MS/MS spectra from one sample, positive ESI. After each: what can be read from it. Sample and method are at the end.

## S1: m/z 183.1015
79.0543:6[C6H7+] 81.0699:17[C6H9+] 83.0491:6[C5H7O+] 85.0283:6[C4H5O2+ loss of C6H10O] 85.0646:6[C5H9O+ loss of C5H6O2] 93.0698:27[C7H9+ loss of C3H6O3] 95.0490:88[C6H7O+ loss of C4H8O2] 95.0855:39[C7H11+ loss of C3H4O3] 97.0646:24[C6H9O+ loss of C4H6O2] 99.0439:77[C5H7O2+ loss of C5H8O] 105.0700:6[C8H9+ loss of C2H6O3] 109.0646:20[C7H9O+ loss of C3H6O2] 109.1011:17[C8H13+ loss of C2H2O3] 119.0854:19[C9H11+ loss of CH2O2 + H2O] 123.0439:100[C7H7O2+ loss of C3H8O] 123.0803:67[C8H11O+ loss of C2H4O2] 125.0595:65[C7H9O2+ loss of C3H6O] 127.0752:15[C7H11O2+ loss of C3H4O] 137.0592:5[C8H9O2+ loss of C2H6O] 137.0959:42[C9H13O+ loss of CH2O2] 140.0465:26[C7H8O3+•] 141.0909:11[C8H13O2+ loss of C2H2O] 147.0803:23[C10H11O+ loss of 2 H2O] 155.0700:36[C8H11O3+ loss of C2H4] 155.1065:27[C9H15O2+ loss of CO] 165.0908:79[C10H13O2+ loss of H2O] 165.1274:7 183.1012:71[precursor]
Call: Composition C10H15O3+; not identified further. Confidence 1.00. Observed at 3.4 min.

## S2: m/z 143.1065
79.0179:72 79.0544:8[C6H7+ loss of C2H8O2] 81.0700:12[C6H9+ loss of C2H6O2] 83.0492:33[C5H7O+ loss of C3H8O] 83.0855:23[C6H11+ loss of C2H4O2] 85.0648:91[C5H9O+ loss of C3H6O] 88.0231:37 97.0646:8[C6H9O+ loss of C2H6O] 97.1011:41[C7H13+ loss of CH2O2] 99.0440:4 107.0854:100[C8H11+ loss of 2 H2O] 114.1148:3 115.0750:3 120.0235:13 125.0959:77 128.0618:16 143.1064:39[precursor]
Call: Composition C8H15O2+; not identified further. Confidence 1.00. Observed at 3.4 min.

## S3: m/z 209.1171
81.0699:19[C6H9+] 83.0491:16[C5H7O+] 93.0698:33[C7H9+] 95.0854:16[C7H11+] 99.0439:31[C5H7O2+] 105.0698:35[C8H9+] 107.0854:34[C8H11+] 109.0646:68[C7H9O+] 119.0853:24[C9H11+ loss of C3H6O3] 121.0645:29[C8H9O+ loss of C4H8O2] 121.1010:26 123.0802:39[C8H11O+ loss of C4H6O2] 131.0852:19[C10H11+ loss of C2H6O3] 133.1009:41[C10H13+ loss of C2H4O3] 135.0802:15 135.1165:21[C10H15+ loss of C2H2O3] 145.1009:80[C11H13+ loss of CH2O2 + H2O] 147.1166:25[C11H15+ loss of CH2O3] 149.0594:34[C9H9O2+ loss of C3H8O] 149.0960:27[C10H13O+ loss of C2H4O2] 149.1323:18 151.1114:58[C10H15O+ loss of C2H2O2] 163.1115:73[C11H15O+ loss of CH2O2] 173.1322:22 177.0544:21 191.1063:100[C12H15O2+ loss of H2O] 191.1426:32 209.1170:45[precursor]
Call: Composition C12H17O3+; not identified further. Confidence 1.00. Observed at 3.4 min.

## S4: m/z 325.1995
81.0701:15[C6H9+] 83.0492:14[C5H7O+] 93.0699:23[C7H9+] 95.0490:21[C6H7O+] 95.0854:20[C7H11+] 97.0648:20[C6H9O+] 99.0439:31[C5H7O2+] 105.0699:17[C8H9+] 107.0854:22[C8H11+] 109.0648:31[C7H9O+] 109.1011:14[C8H13+] 111.0802:16[C7H11O+] 119.0856:14[C9H11+] 123.0803:28[C8H11O+] 125.0958:26 127.1115:30[C8H15O+] 133.1009:20[C10H13+] 135.0802:24 137.0958:13[C9H13O+] 141.0903:15[C8H13O2+] 145.1012:15[C11H13+] 155.1065:13[C9H15O2+] 161.0957:15[C11H13O+] 163.1113:13[C11H15O+] 221.1172:16[C13H17O3+] 289.1789:20[C18H25O3+ loss of 2 H2O] 307.1847:19 325.1987:100[precursor]
Call: Composition C18H29O5+; not identified further. Confidence 0.92. Observed at 3.6 min.

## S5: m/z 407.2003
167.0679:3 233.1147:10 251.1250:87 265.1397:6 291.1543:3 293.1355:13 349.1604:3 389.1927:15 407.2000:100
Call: No annotation. Observed at 3.6 min.

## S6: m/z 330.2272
81.0698:4 83.0855:3 85.0285:16[C4H5O2+] 109.1010:100[C8H13+] 127.1115:49[C8H15O+] 144.1018:5[C7H14NO2+] 271.1543:6[C14H23O5+ loss of C3H9N] 277.1798:3 315.0860:12 330.2276:72[precursor]
Call: Composition C17H32NO5+; not identified further. Confidence 0.93. Observed at 3.4 min.

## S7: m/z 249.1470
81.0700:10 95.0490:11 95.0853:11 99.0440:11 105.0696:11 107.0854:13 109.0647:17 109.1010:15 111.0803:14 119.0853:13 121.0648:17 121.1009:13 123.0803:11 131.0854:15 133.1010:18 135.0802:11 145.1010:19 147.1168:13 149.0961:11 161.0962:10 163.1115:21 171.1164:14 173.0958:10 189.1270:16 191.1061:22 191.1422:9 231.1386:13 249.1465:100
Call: Unassigned. Observed at 3.5 min.

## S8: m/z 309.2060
81.0700:49[C6H9+] 93.0697:46[C7H9+] 95.0491:38[C6H7O+] 95.0854:57[C7H11+] 99.0439:97[C5H7O2+] 107.0854:70[C8H11+] 109.0646:69[C7H9O+] 109.1010:36[C8H13+] 111.0803:43[C7H11O+] 119.0853:55[C9H11+] 121.1009:56 123.0802:74[C8H11O+] 125.0958:57 127.1116:40[C8H15O+] 133.1011:36[C10H13+] 135.0800:55 137.0959:42[C9H13O+] 139.0751:37[C8H11O2+] 145.1009:57[C11H13+] 147.1165:35[C11H15+] 149.0959:55[C10H13O+] 163.1116:59[C11H15O+] 205.1223:76[C13H17O2+] 273.1491:43 273.1851:50[C18H25O2+ loss of 2 H2O] 291.1588:44 291.1956:100[C18H27O3+ loss of H2O] 309.2042:89[precursor]
Call: Composition C18H29O4+; not identified further. Confidence 1.00. Observed at 3.6 min.

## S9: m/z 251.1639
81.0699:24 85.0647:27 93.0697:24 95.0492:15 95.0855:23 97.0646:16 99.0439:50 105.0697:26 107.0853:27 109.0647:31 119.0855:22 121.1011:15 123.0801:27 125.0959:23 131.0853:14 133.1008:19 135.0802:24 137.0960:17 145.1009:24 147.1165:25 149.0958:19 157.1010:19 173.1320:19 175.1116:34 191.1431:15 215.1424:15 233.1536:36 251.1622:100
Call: Unknown. Observed at 3.6 min.

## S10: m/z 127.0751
79.0543:5[C6H7+ loss of CH4O2] 81.0700:23[C6H9+ loss of CH2O2] 83.0492:100[C5H7O+ loss of C2H4O] 85.0648:8[C5H9O+ loss of C2H2O] 99.0803:7[C6H11O+ loss of CO] 109.0647:11[C7H9O+ loss of H2O] 109.1011:22 127.0741:24[precursor]
Call: Composition C7H11O2+; not identified further. Confidence 1.00. Observed at 3.4 min.

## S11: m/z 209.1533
81.0336:7[C5H5O+] 81.0699:11[C6H9+] 93.0698:15[C7H9+] 95.0490:10[C6H7O+] 95.0854:11[C7H11+] 99.0439:30[C5H7O2+] 99.0803:13[C6H11O+] 105.0697:8[C8H9+] 107.0854:18[C8H11+] 109.0647:21[C7H9O+] 109.1010:11[C8H13+] 111.0803:8[C7H11O+ loss of C6H10O] 119.0854:8[C9H11+ loss of C4H10O2] 121.0646:9[C8H9O+ loss of C5H12O] 121.1010:20 123.0803:23[C8H11O+ loss of C5H10O] 123.1167:8[C9H15+ loss of C4H6O2] 133.1010:20[C10H13+ loss of C3H8O2] 149.0596:10 149.0959:18[C10H13O+ loss of C3H8O] 149.1323:14[C11H17+ loss of C2H4O2] 151.1116:31[C10H15O+ loss of C3H6O] 153.0909:15[C9H13O2+ loss of C4H8] 165.1272:100[C11H17O+ loss of C2H4O] 173.1322:12[C13H17+ loss of 2 H2O] 177.0545:7 191.1427:12[C13H19O+ loss of H2O] 209.1534:57[precursor]
Call: Composition C13H21O2+; not identified further. Confidence 1.00. Observed at 3.5 min.

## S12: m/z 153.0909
79.0543:15[C6H7+ loss of C3H6O2] 81.0699:13[C6H9+ loss of C3H4O2] 83.0492:5[C5H7O+ loss of C4H6O] 91.0541:6[C7H7+ loss of C2H6O2] 93.0333:3 93.0698:28[C7H9+ loss of C2H4O2] 95.0491:45[C6H7O+ loss of C3H6O] 95.0854:6[C7H11+ loss of C2H2O2] 97.0646:4[C6H9O+ loss of C3H4O] 105.0698:4 107.0854:24[C8H11+ loss of CH2O2] 109.0647:21[C7H9O+ loss of C2H4O] 109.1007:4[C8H13+ loss of CO2] 111.0439:15[C6H7O2+ loss of C3H6] 111.0803:100[C7H11O+ loss of C2H2O] 111.9682:4 117.0695:3 123.0804:4 125.0596:12[C7H9O2+ loss of C2H4] 125.0860:6 125.0959:9 135.0439:3 135.0802:22 135.1164:6 153.0908:98[precursor]
Call: Composition C9H13O2+; not identified further. Confidence 1.00. Observed at 3.5 min.

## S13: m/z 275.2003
81.0699:5[C6H9+] 93.0698:8[C7H9+] 95.0854:8[C7H11+] 105.0697:10[C8H9+] 107.0854:10[C8H11+] 109.0649:9[C7H9O+] 109.1012:8[C8H13+] 119.0854:16[C9H11+] 121.1008:6 123.0804:7[C8H11O+] 131.0852:10[C10H11+] 133.1008:9[C10H13+] 135.0800:7 145.1010:15[C11H13+] 147.0803:7[C10H11O+] 147.1165:20[C11H15+] 149.0959:6[C10H13O+] 157.1012:6[C12H13+] 159.1168:10[C12H15+] 161.0959:6[C11H13O+] 171.1167:15[C13H15+] 176.0465:9 177.1270:12[C12H17O+ loss of C6H10O] 189.1271:100[C13H17O+ loss of C5H10O] 199.1481:10[C15H19+ loss of C3H8O2] 217.1582:9[C15H21O+ loss of C3H6O] 257.1901:16[C18H25O+ loss of H2O] 275.2004:51[precursor]
Call: Composition C18H27O2+; not identified further. Confidence 1.00. Observed at 3.7 min.

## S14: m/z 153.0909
79.0543:4[C6H7+ loss of C3H6O2] 81.0699:5[C6H9+ loss of C3H4O2] 83.0493:2[C5H7O+ loss of C4H6O] 91.0541:3[C7H7+ loss of C2H6O2] 93.0333:1 93.0698:11[C7H9+ loss of C2H4O2] 95.0490:12[C6H7O+ loss of C3H6O] 97.0645:2[C6H9O+ loss of C3H4O] 107.0854:9[C8H11+ loss of CH2O2] 109.0646:12[C7H9O+ loss of C2H4O] 109.1009:1 110.0361:1 111.0439:12[C6H7O2+ loss of C3H6] 111.0802:38[C7H11O+ loss of C2H2O] 111.9680:1 125.0595:7[C7H9O2+ loss of C2H4] 125.0959:5 135.0801:9 153.0908:100[precursor]
Call: Composition C9H13O2+; not identified further. Confidence 1.00. Observed at 3.4 min.

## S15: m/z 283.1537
83.0492:8[C5H7O+] 93.0697:10[C7H9+] 95.0490:11[C6H7O+] 95.0855:9[C7H11+] 97.0645:8[C6H9O+] 99.0439:68[C5H7O2+] 101.0596:44[C5H9O2+] 109.0647:15[C7H9O+] 111.0802:8[C7H11O+] 119.0855:8[C9H11+] 123.0802:8[C8H11O+] 129.0542:8[C6H9O3+] 137.0958:20[C9H13O+] 147.0800:8[C10H11O+] 161.0958:10[C11H13O+] 163.1113:16[C11H15O+] 165.0907:12[C10H13O2+] 167.1066:10[C10H15O2+] 177.0882:22 187.1115:12[C13H15O+ loss of C2H8O4] 197.1166:8[C11H17O3+ loss of C4H6O2] 205.1220:60[C13H17O2+ loss of C2H6O3] 207.1007:8[C12H15O3+ loss of C3H8O2] 223.1325:61[C13H19O3+ loss of C2H4O2] 229.1214:11[C15H17O2+ loss of 3 H2O] 247.1325:63[C15H19O3+ loss of 2 H2O] 265.1429:100[C15H21O4+ loss of H2O] 283.1519:25[precursor]
Call: Composition C15H23O5+; not identified further. Confidence 1.00. Observed at 3.4 min.

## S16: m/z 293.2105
81.0700:28[C6H9+] 93.0697:46[C7H9+] 95.0854:38[C7H11+] 99.0438:100[C5H7O2+] 99.0803:36[C6H11O+] 105.0697:39[C8H9+] 107.0854:57[C8H11+] 109.0646:42[C7H9O+] 109.1011:35[C8H13+] 119.0854:58[C9H11+] 123.0801:47[C8H11O+] 125.0959:57 127.1115:88[C8H15O+] 131.0853:30[C10H11+] 133.1010:38[C10H13+] 135.0801:33 145.1009:32[C11H13+] 147.1166:55[C11H15+] 149.0959:57[C10H13O+] 153.0908:40[C9H13O2+] 155.1064:44[C9H15O2+] 159.1166:32[C12H15+] 165.1273:30[C11H17O+] 171.1165:63 189.1271:46[C13H17O+] 257.1893:31[C18H25O+ loss of 2 H2O] 275.2002:68[C18H27O2+ loss of H2O] 293.2104:65[precursor]
Call: Composition C18H29O3+; not identified further. Confidence 1.00. Observed at 3.4 min.

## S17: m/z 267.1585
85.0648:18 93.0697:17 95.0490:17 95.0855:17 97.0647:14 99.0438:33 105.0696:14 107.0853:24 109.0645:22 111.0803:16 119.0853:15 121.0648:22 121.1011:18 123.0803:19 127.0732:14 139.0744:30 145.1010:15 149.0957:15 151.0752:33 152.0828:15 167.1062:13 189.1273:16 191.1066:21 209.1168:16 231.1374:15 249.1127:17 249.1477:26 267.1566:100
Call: No confident match or formula. Observed at 3.4 min.

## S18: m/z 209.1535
81.0699:25[C6H9+] 93.0698:36[C7H9+] 95.0854:33[C7H11+] 99.0439:37[C5H7O2+] 105.0698:23[C8H9+] 106.0412:25[C7H6O+•] 107.0854:54[C8H11+] 109.0647:34[C7H9O+] 109.1010:22[C8H13+] 121.0646:40[C8H9O+ loss of C5H12O] 121.1010:59 123.0802:57[C8H11O+ loss of C5H10O] 131.0852:27[C10H11+ loss of C3H10O2] 133.1009:48[C10H13+ loss of C3H8O2] 135.0803:36 135.1163:22[C10H15+ loss of C3H6O2] 145.1007:24[C11H13+ loss of C2H8O2] 149.0595:52 149.0959:43[C10H13O+ loss of C3H8O] 149.1322:38[C11H17+ loss of C2H4O2] 151.1115:100[C10H15O+ loss of C3H6O] 153.0906:27[C9H13O2+ loss of C4H8] 163.1114:26[C11H15O+ loss of C2H6O] 173.1322:33[C13H17+ loss of 2 H2O] 177.0543:36 191.1063:33 191.1425:48[C13H19O+ loss of H2O] 209.1536:79[precursor]
Call: Composition C13H21O2+; not identified further. Confidence 1.00. Observed at 3.6 min.

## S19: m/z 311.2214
81.0699:41[C6H9+] 83.0491:44[C5H7O+] 93.0698:74[C7H9+] 95.0855:53[C7H11+] 99.0438:82[C5H7O2+] 99.0804:36[C6H11O+] 105.0697:54[C8H9+] 107.0854:100[C8H11+] 109.0646:74[C7H9O+] 109.1011:40[C8H13+] 111.0804:44[C7H11O+] 119.0851:67[C9H11+] 121.1010:44 123.0802:35[C8H11O+] 125.0958:93 127.0748:78[C7H11O2+] 127.1116:49[C8H15O+] 133.1006:52[C10H13+] 135.0798:36 145.1010:38[C11H13+] 147.1167:49[C11H15+] 149.0962:38[C10H13O+] 153.0905:39[C9H13O2+] 159.1169:43[C12H15+] 171.1164:84[C13H15+] 225.1116:70[C12H17O4+ loss of C6H14] 293.1735:47 311.2187:66[precursor]
Call: Composition C18H31O4+; not identified further. Confidence 0.96. Observed at 3.4 min.

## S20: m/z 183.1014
79.0542:10[C6H7+] 81.0699:25[C6H9+] 83.0491:6[C5H7O+] 85.0283:13[C4H5O2+ loss of C6H10O] 91.0540:10[C7H7+ loss of C3H8O3] 93.0698:27[C7H9+ loss of C3H6O3] 95.0490:100[C6H7O+ loss of C4H8O2] 95.0854:66[C7H11+ loss of C3H4O3] 97.0646:34[C6H9O+ loss of C4H6O2] 99.0439:76[C5H7O2+ loss of C5H8O] 105.0694:9[C8H9+ loss of C2H6O3] 109.0648:15[C7H9O+ loss of C3H6O2] 109.1009:26[C8H13+ loss of C2H2O3] 119.0854:28[C9H11+ loss of CH2O2 + H2O] 121.1006:6 123.0438:72[C7H7O2+ loss of C3H8O] 123.0802:91[C8H11O+ loss of C2H4O2] 125.0595:54[C7H9O2+ loss of C3H6O] 127.0750:9[C7H11O2+ loss of C3H4O] 137.0959:43[C9H13O+ loss of CH2O2] 137.1320:15 140.0466:19[C7H8O3+•] 141.0906:12[C8H13O2+ loss of C2H2O] 147.0802:34[C10H11O+ loss of 2 H2O] 155.0699:23[C8H11O3+ loss of C2H4] 155.1064:37[C9H15O2+ loss of CO] 165.0908:85[C10H13O2+ loss of H2O] 183.1011:54[precursor]
Call: Composition C10H15O3+; not identified further. Confidence 1.00. Observed at 3.5 min.

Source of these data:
Source given for the study: Homo sapiens
Acquired on: Q Exactive
This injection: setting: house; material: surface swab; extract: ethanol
Data set: Homechem LCMS data
